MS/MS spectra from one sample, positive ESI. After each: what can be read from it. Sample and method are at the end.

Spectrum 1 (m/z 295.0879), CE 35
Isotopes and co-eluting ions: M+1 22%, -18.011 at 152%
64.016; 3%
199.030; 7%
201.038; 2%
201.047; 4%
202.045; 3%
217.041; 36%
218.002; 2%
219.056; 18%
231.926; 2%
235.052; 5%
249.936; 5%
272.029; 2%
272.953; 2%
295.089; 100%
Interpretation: C18H16O2P+; most likely C18H15O2P as [M+H]+. No structure assigned. It comes off at 148 s.
Chance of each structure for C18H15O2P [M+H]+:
- O=P(c1ccccc1)(c1ccccc1)c1ccccc1O, p=0.37
- Phenol, 4-(diphenylphosphinyl)-, O=P(c1ccccc1)(c1ccccc1)c1ccc(O)cc1, p=0.04
- c1ccc(P2(c3ccccc3)(c3ccccc3)OO2)cc1, p=0.03
- none of these, p=0.56

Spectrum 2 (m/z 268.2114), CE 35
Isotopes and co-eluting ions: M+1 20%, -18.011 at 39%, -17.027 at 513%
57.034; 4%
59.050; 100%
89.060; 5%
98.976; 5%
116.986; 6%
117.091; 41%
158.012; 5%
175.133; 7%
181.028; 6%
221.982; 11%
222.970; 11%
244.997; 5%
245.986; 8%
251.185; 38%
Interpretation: C12H30NO5+; most likely C12H26O5 as [M+NH4]+. No structure assigned. It comes off at 160 s.
Chance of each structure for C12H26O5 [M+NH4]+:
- Tetrapropylene glycol, CC(O)COC(C)COC(C)COC(C)CO, p=0.30
- 3-[3-[3-(3-hydroxypropoxy)propoxy]propoxy]propan-1-ol, OCCCOCCCOCCCOCCCO, p=0.26
- CC(O)COCC(C)OC(C)COCC(C)O, p=0.04
- none of these, p=0.40

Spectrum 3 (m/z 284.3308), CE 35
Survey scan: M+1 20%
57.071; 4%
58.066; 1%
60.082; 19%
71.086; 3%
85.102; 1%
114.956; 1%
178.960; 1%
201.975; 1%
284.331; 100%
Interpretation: C19H42N+; most likely C19H42N as [M]+. No structure assigned. Class: Organonitrogen compounds. It comes off at 162 s.
Chance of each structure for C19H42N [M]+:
- cetrimonium, CCCCCCCCCCCCCCCC[N+](C)(C)C, p=0.14
- none of these, p=0.86

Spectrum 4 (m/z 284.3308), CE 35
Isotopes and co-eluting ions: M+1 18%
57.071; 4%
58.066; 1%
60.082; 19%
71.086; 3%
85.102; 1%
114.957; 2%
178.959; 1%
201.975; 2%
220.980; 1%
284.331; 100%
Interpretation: C19H42N+; most likely C19H42N as [M]+. No structure assigned. It comes off at 185 s.
Chance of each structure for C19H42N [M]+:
- cetrimonium, CCCCCCCCCCCCCCCC[N+](C)(C)C, p=0.14
- none of these, p=0.86

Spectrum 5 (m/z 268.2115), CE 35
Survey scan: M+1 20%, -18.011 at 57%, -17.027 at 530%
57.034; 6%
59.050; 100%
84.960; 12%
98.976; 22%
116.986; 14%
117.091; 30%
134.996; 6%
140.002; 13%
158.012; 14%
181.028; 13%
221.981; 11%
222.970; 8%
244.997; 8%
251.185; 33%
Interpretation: C12H30NO5+; most likely C12H26O5 as [M+NH4]+. No structure assigned. It comes off at 212 s.
Chance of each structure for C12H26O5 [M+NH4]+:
- Tetrapropylene glycol, CC(O)COC(C)COC(C)COC(C)CO, p=0.30
- 3-[3-[3-(3-hydroxypropoxy)propoxy]propoxy]propan-1-ol, OCCCOCCCOCCCOCCCO, p=0.26
- CC(O)COCC(C)OC(C)COCC(C)O, p=0.04
- none of these, p=0.40

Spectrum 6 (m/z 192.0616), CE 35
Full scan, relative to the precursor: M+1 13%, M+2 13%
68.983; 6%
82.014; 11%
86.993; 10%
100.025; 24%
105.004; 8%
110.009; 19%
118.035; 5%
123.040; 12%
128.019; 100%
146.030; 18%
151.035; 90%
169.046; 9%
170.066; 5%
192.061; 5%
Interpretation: No annotation. It comes off at 216 s.

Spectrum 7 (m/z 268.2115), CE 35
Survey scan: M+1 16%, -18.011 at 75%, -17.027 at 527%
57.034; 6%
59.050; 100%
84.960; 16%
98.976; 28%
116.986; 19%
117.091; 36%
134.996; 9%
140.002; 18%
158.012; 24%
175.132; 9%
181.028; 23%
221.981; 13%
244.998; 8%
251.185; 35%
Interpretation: C12H30NO5+; most likely C12H26O5 as [M+NH4]+. No structure assigned. It comes off at 228 s.
Chance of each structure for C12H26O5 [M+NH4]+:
- Tetrapropylene glycol, CC(O)COC(C)COC(C)COC(C)CO, p=0.30
- 3-[3-[3-(3-hydroxypropoxy)propoxy]propoxy]propan-1-ol, OCCCOCCCOCCCOCCCO, p=0.26
- CC(O)COCC(C)OC(C)COCC(C)O, p=0.04
- none of these, p=0.40

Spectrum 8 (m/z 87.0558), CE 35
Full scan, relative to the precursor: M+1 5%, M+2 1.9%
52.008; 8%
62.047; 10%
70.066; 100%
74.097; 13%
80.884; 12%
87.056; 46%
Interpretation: Not annotated. It comes off at 234 s.

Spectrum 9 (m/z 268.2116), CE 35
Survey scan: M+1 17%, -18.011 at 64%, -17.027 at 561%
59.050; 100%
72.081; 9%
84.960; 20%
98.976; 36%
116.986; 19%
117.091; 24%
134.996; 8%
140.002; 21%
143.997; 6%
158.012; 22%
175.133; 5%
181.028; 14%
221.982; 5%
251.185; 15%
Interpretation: C12H30NO5+; most likely C12H26O5 as [M+NH4]+. No structure assigned. It comes off at 250 s.
Chance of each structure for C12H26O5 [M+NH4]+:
- Tetrapropylene glycol, CC(O)COC(C)COC(C)COC(C)CO, p=0.30
- 3-[3-[3-(3-hydroxypropoxy)propoxy]propoxy]propan-1-ol, OCCCOCCCOCCCOCCCO, p=0.26
- CC(O)COCC(C)OC(C)COCC(C)O, p=0.04
- none of these, p=0.40

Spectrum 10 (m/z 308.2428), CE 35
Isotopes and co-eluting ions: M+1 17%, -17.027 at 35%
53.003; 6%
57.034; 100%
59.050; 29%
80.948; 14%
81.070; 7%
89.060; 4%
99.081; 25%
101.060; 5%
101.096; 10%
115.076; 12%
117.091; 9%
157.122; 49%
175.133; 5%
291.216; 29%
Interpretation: C15H34NO5+; most likely C15H30O5 as [M+NH4]+. No structure assigned. It comes off at 260 s.
Chance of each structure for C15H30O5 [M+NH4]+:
- C=CCOCC(C)OCC(C)OCC(C)OCC(C)O, p=0.44
- 2-[2-[2-(2-prop-2-enoxypropoxy)propoxy]propoxy]propan-1-ol, C=CCOC(C)COC(C)COC(C)COC(C)CO, p=0.09
- CC1COC(C)COC(C)COC(C)COC(C)CO1 (in silico), p=0.03
- none of these, p=0.44

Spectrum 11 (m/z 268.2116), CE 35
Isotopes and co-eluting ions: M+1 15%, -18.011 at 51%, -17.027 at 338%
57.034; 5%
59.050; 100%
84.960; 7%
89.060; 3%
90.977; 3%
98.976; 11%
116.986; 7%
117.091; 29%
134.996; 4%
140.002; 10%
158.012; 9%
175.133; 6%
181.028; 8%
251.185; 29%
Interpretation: C12H30NO5+; most likely C12H26O5 as [M+NH4]+. No structure assigned. It comes off at 261 s.
Chance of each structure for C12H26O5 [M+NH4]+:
- Tetrapropylene glycol, CC(O)COC(C)COC(C)COC(C)CO, p=0.30
- 3-[3-[3-(3-hydroxypropoxy)propoxy]propoxy]propan-1-ol, OCCCOCCCOCCCOCCCO, p=0.26
- CC(O)COCC(C)OC(C)COCC(C)O, p=0.04
- none of these, p=0.40

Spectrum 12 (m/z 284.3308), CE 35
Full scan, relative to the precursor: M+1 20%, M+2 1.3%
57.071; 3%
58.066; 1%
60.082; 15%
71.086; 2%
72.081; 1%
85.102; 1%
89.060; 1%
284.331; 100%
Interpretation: C19H42N+; most likely C19H42N as [M]+. No structure assigned. Class: Organonitrogen compounds. It comes off at 261 s.
Chance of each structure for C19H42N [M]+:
- cetrimonium, CCCCCCCCCCCCCCCC[N+](C)(C)C, p=0.14
- none of these, p=0.86

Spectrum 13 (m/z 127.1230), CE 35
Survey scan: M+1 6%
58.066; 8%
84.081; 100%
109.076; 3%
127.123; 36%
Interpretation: Ion formula C7H15N2+; adduct and structure open. It comes off at 261 s.

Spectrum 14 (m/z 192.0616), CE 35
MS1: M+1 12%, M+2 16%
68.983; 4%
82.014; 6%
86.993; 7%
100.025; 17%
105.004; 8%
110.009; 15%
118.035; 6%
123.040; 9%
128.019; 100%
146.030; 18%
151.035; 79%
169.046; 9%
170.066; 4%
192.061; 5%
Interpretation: No annotation. It comes off at 262 s.

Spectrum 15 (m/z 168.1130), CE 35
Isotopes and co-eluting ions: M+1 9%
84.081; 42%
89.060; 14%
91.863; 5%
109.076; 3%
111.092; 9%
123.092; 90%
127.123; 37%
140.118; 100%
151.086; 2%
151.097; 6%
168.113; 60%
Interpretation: Ion formula C8H14N3O+; adduct and structure open. It comes off at 266 s.

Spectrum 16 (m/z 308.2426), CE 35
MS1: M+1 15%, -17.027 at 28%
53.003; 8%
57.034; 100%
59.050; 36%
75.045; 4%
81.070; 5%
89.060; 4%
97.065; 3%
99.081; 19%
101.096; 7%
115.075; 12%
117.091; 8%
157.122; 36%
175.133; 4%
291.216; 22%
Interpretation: C15H34NO5+; most likely C15H30O5 as [M+NH4]+. No structure assigned. It comes off at 271 s.
Chance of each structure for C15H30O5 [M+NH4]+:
- C=CCOCC(C)OCC(C)OCC(C)OCC(C)O, p=0.44
- 2-[2-[2-(2-prop-2-enoxypropoxy)propoxy]propoxy]propan-1-ol, C=CCOC(C)COC(C)COC(C)COC(C)CO, p=0.09
- CC1COC(C)COC(C)COC(C)COC(C)CO1 (in silico), p=0.03
- none of these, p=0.44

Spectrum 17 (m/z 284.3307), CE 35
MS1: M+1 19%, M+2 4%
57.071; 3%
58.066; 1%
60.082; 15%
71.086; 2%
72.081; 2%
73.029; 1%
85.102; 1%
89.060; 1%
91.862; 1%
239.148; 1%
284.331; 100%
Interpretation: C19H42N+; most likely C19H42N as [M]+. No structure assigned. It comes off at 272 s.
Chance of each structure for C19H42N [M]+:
- cetrimonium, CCCCCCCCCCCCCCCC[N+](C)(C)C, p=0.14
- none of these, p=0.86

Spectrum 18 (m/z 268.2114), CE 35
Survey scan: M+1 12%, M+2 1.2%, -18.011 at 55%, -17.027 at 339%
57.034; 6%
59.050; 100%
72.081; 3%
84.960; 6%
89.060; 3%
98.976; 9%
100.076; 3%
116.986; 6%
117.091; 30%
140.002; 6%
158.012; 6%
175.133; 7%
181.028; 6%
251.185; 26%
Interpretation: C12H30NO5+; most likely C12H26O5 as [M+NH4]+. No structure assigned. Class: Organooxygen compounds. It comes off at 273 s.
Chance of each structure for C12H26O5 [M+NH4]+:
- Tetrapropylene glycol, CC(O)COC(C)COC(C)COC(C)CO, p=0.30
- 3-[3-[3-(3-hydroxypropoxy)propoxy]propoxy]propan-1-ol, OCCCOCCCOCCCOCCCO, p=0.26
- CC(O)COCC(C)OC(C)COCC(C)O, p=0.04
- none of these, p=0.40

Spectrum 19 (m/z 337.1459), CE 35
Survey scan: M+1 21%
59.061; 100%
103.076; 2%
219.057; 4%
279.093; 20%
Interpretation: Unknown. It comes off at 275 s.

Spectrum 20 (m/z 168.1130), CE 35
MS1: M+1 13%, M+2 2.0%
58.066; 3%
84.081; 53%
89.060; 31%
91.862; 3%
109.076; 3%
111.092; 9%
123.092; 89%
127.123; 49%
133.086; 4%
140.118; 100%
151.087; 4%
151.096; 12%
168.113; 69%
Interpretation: Ion formula C8H14N3O+; adduct and structure open. It comes off at 277 s.

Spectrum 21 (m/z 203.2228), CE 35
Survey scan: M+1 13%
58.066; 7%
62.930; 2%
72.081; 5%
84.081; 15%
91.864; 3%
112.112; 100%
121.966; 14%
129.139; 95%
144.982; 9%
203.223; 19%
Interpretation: Level 2: Spermine | C10H26N4 | [M+H]+ | C(CN)CNCCCCNCCCN. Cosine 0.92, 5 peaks. It comes off at 280 s.

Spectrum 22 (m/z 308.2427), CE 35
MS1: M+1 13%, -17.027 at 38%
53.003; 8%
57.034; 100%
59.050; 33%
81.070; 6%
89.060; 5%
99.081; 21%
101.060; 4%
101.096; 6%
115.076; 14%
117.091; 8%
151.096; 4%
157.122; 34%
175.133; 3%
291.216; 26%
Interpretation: C15H34NO5+; most likely C15H30O5 as [M+NH4]+. No structure assigned. It comes off at 282 s.
Chance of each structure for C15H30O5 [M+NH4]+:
- C=CCOCC(C)OCC(C)OCC(C)OCC(C)O, p=0.44
- 2-[2-[2-(2-prop-2-enoxypropoxy)propoxy]propoxy]propan-1-ol, C=CCOC(C)COC(C)COC(C)COC(C)CO, p=0.09
- CC1COC(C)COC(C)COC(C)COC(C)CO1 (in silico), p=0.03
- none of these, p=0.44

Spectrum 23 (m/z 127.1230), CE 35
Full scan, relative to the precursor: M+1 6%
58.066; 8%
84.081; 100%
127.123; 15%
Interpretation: Ion formula C7H15N2+; adduct and structure open. It comes off at 284 s.

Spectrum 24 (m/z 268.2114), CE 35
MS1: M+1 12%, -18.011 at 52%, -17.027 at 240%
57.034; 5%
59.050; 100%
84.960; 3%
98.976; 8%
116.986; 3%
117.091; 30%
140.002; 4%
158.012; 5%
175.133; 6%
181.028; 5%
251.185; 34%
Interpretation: C12H30NO5+; most likely C12H26O5 as [M+NH4]+. No structure assigned. It comes off at 284 s.
Chance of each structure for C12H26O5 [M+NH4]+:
- 3-[3-[3-(3-hydroxypropoxy)propoxy]propoxy]propan-1-ol, OCCCOCCCOCCCOCCCO, p=0.48
- Tetrapropylene glycol, CC(O)COC(C)COC(C)COC(C)CO, p=0.23
- none of these, p=0.29

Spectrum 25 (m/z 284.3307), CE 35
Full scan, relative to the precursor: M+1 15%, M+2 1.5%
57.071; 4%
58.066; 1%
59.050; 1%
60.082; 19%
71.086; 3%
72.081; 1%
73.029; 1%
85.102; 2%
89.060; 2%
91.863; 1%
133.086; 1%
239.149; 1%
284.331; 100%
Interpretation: C19H42N+; most likely C19H42N as [M]+. No structure assigned. It comes off at 284 s.
Chance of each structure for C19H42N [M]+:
- cetrimonium, CCCCCCCCCCCCCCCC[N+](C)(C)C, p=0.14
- none of these, p=0.86

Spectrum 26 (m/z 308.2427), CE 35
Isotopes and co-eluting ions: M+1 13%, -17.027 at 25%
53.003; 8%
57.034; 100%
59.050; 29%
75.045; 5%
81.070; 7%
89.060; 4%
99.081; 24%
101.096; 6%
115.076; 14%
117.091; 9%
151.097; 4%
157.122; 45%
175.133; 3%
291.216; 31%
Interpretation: C15H34NO5+; most likely C15H30O5 as [M+NH4]+. No structure assigned. It comes off at 294 s.
Chance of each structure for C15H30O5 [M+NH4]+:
- C=CCOCC(C)OCC(C)OCC(C)OCC(C)O, p=0.44
- 2-[2-[2-(2-prop-2-enoxypropoxy)propoxy]propoxy]propan-1-ol, C=CCOC(C)COC(C)COC(C)COC(C)CO, p=0.09
- CC1COC(C)COC(C)COC(C)COC(C)CO1 (in silico), p=0.03
- none of these, p=0.44

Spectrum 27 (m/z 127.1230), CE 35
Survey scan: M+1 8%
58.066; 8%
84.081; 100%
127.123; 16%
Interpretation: Ion formula C7H15N2+; adduct and structure open. It comes off at 295 s.

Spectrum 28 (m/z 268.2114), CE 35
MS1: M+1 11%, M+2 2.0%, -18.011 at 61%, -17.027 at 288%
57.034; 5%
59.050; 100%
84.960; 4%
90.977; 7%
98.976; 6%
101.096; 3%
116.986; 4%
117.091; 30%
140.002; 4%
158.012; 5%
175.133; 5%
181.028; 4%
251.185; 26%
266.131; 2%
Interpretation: C12H30NO5+; most likely C12H26O5 as [M+NH4]+. No structure assigned. It comes off at 295 s.
Chance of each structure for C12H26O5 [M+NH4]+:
- Tetrapropylene glycol, CC(O)COC(C)COC(C)COC(C)CO, p=0.30
- 3-[3-[3-(3-hydroxypropoxy)propoxy]propoxy]propan-1-ol, OCCCOCCCOCCCOCCCO, p=0.26
- CC(O)COCC(C)OC(C)COCC(C)O, p=0.04
- none of these, p=0.40

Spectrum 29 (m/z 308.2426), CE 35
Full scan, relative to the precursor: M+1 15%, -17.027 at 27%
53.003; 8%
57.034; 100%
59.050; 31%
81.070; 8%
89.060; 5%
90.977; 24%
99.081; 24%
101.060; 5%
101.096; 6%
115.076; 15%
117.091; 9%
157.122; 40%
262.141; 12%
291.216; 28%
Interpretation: C15H34NO5+; most likely C15H30O5 as [M+NH4]+. No structure assigned. It comes off at 305 s.
Chance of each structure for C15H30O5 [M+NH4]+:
- C=CCOCC(C)OCC(C)OCC(C)OCC(C)O, p=0.43
- 2-[2-[2-(2-prop-2-enoxypropoxy)propoxy]propoxy]propan-1-ol, C=CCOC(C)COC(C)COC(C)COC(C)CO, p=0.09
- CC1COC(C)COC(C)COC(C)COC(C)CO1 (in silico), p=0.03
- none of these, p=0.45

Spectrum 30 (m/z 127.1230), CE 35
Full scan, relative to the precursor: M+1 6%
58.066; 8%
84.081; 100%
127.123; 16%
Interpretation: Ion formula C7H15N2+; adduct and structure open. It comes off at 307 s.

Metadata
Instrument: Thermo Q Exactive Orbitrap
Run type: blank
Dataset: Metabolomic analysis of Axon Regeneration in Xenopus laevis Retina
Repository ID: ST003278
